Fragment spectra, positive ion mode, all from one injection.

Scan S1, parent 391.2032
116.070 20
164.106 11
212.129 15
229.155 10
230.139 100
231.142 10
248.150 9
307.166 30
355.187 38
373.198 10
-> Ion C17H31N2O8+, likely [M+H]+ of C17H30N2O8; structure open. Likely class: Carboxylic acids and derivatives. Confidence 0.93. It comes off at 1.7 min.
Ranked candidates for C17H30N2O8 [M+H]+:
CC(C)CC(NCC(=O)C(O)C(O)C(O)CO)C(=O)N1CCCC1C(=O)O (in silico) (0.17)
CCC(C)C(NCC(=O)C(O)C(O)C(O)CO)C(=O)N1CCCC1C(=O)O (in silico) (0.03)
other (0.80)

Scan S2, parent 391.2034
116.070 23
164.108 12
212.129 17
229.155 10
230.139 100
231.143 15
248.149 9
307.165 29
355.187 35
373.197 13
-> Ion C17H31N2O8+, likely [M+H]+ of C17H30N2O8; structure open. Likely class: Carboxylic acids and derivatives. Confidence 0.93. It comes off at 1.8 min.
Ranked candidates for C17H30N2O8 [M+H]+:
CC(C)CC(NCC(=O)C(O)C(O)C(O)CO)C(=O)N1CCCC1C(=O)O (in silico) (0.17)
CCC(C)C(NCC(=O)C(O)C(O)C(O)CO)C(=O)N1CCCC1C(=O)O (in silico) (0.03)
other (0.80)

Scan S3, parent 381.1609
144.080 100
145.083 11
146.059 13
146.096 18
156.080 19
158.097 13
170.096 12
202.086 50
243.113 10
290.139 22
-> Ion C18H25N2O7+, likely [M+H]+ of C18H24N2O7; structure open. Confidence 0.90. It comes off at 2.1 min.

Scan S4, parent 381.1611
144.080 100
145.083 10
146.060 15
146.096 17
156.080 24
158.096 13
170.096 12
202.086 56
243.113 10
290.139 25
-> Ion C18H25N2O7+, likely [M+H]+ of C18H24N2O7; structure open. Confidence 0.90. It comes off at 2.1 min.

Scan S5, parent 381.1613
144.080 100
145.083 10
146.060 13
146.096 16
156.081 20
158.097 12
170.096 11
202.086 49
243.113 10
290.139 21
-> Ion C18H25N2O7+, likely [M+H]+ of C18H24N2O7; structure open. Confidence 0.90. It comes off at 2.3 min.

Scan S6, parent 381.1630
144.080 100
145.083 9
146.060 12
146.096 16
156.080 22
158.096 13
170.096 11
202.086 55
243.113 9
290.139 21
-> Ion C18H25N2O7+, likely [M+H]+ of C18H24N2O7; structure open. Confidence 0.90. It comes off at 2.5 min.

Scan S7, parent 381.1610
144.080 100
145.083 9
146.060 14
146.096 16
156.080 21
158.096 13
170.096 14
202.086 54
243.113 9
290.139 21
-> Ion C18H25N2O7+, likely [M+H]+ of C18H24N2O7; structure open. Confidence 0.90. It comes off at 2.6 min.

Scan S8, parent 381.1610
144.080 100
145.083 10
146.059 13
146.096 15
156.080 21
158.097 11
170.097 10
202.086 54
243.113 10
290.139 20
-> Ion C18H25N2O7+, likely [M+H]+ of C18H24N2O7; structure open. Confidence 0.90. It comes off at 2.6 min.

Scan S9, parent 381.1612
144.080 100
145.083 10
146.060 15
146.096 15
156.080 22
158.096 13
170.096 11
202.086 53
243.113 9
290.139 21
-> Ion C18H25N2O7+, likely [M+H]+ of C18H24N2O7; structure open. Confidence 0.90. It comes off at 2.6 min.

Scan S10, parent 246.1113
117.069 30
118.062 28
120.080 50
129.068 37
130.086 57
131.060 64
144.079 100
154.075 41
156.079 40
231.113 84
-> Composition C14H16NO3+; not identified further. Confidence 0.94. It comes off at 3.6 min.

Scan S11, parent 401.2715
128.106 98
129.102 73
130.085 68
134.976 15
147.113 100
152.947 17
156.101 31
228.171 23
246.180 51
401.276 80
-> Ion C19H37N4O5+, likely [M+H]+ of C19H36N4O5; structure open. Likely class: Polypeptides. Confidence 0.95. It comes off at 3.7 min.
Ranked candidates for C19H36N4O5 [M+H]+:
CCC(C)C(NC(C)=O)C(=O)NC(C(=O)NC(CCCCN)C(=O)O)C(C)C (in silico) (0.06)
CC(=O)NC(CC(C)C)C(=O)NC(C(=O)NC(CCCCN)C(=O)O)C(C)C (in silico) (0.05)
other (0.89)

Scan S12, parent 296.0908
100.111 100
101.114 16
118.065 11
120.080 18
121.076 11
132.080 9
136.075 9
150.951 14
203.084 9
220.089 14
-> No confident match or formula. It comes off at 4.3 min.

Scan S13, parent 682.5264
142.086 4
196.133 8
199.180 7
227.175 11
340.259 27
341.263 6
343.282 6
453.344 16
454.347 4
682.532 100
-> Ion C34H68N9O5+, likely [M+H]+ of C34H67N9O5; structure open. Likely class: Carboxylic acids and derivatives. Confidence 0.96. It comes off at 5.1 min.

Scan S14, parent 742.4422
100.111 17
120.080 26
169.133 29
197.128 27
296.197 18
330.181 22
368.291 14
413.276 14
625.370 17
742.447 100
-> Ion C38H60N7O8+, likely [M+H]+ of C38H59N7O8; structure open. Likely class: Peptidomimetics. Confidence 0.97. It comes off at 6.8 min.
Ranked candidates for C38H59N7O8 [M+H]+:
CC(C)C(N)C(=O)NC1C(=O)NC(Cc2ccccc2)C(=O)N2CCCC2C(=O)NC(C(C)C)C(=O)NC(C(C)C)C(=O)NC(C(C)C)C(=O)OC1C (in silico) (0.14)
other (0.86)

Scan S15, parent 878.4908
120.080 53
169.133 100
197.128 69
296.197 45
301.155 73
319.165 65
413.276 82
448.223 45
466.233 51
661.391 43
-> Ion C46H68N7O10+, likely [M+H]+ of C46H67N7O10; structure open. Confidence 0.90. It comes off at 8.5 min.

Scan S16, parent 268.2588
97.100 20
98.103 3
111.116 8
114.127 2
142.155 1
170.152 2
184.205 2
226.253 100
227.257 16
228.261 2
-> Composition C17H34NO+; not identified further. Confidence 0.98. It comes off at 11.2 min.
Ranked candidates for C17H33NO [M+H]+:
CCCCC=CCCCCCCCCCNC(C)=O (in silico) (0.10)
other (0.90)

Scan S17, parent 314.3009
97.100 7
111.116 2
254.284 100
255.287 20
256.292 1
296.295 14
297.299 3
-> Ion C19H40NO2+, likely [M+H]+ of C19H39NO2; structure open. Likely class: Carboxylic acids and derivatives. Confidence 0.99. It comes off at 12.4 min.
Ranked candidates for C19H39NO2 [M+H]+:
CCCCCCCCCCCCCCC(O)C(C)NC(C)=O (in silico) (0.10)
other (0.90)

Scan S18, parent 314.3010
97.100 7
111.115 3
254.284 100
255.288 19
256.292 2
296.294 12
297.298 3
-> Ion C19H40NO2+, likely [M+H]+ of C19H39NO2; structure open. Likely class: Carboxylic acids and derivatives. Confidence 0.99. It comes off at 12.5 min.
Ranked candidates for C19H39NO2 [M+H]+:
CCCCCCCCCCCCCCC(O)C(C)NC(C)=O (in silico) (0.10)
other (0.90)

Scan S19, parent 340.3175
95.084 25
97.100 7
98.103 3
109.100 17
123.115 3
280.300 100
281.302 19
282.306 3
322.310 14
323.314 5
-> Ion C21H42NO2+, likely [M+H]+ of C21H41NO2; structure open. Confidence 0.97. It comes off at 12.6 min.

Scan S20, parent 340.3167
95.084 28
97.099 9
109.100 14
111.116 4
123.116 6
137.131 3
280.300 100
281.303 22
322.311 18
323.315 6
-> Ion C21H42NO2+, likely [M+H]+ of C21H41NO2; structure open. Confidence 0.97. It comes off at 12.6 min.

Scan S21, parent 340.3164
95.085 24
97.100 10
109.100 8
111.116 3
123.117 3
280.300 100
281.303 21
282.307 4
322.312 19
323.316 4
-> Ion C21H42NO2+, likely [M+H]+ of C21H41NO2; structure open. Confidence 0.97. It comes off at 12.6 min.

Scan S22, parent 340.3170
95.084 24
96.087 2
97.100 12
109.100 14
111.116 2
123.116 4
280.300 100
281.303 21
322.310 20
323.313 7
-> Ion C21H42NO2+, likely [M+H]+ of C21H41NO2; structure open. Confidence 0.97. It comes off at 12.6 min.

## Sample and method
Organism: Photorhabdus or Xenorhabdus
Mass spectrometer: impact
Preparation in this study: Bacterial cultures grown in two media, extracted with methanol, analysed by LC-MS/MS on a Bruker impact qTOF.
Extract: methanol
Material: bacterial culture extract
Method: Bruker impact qTOF LC-MS/MS
Project: PhotoXeno Thai screen
Repository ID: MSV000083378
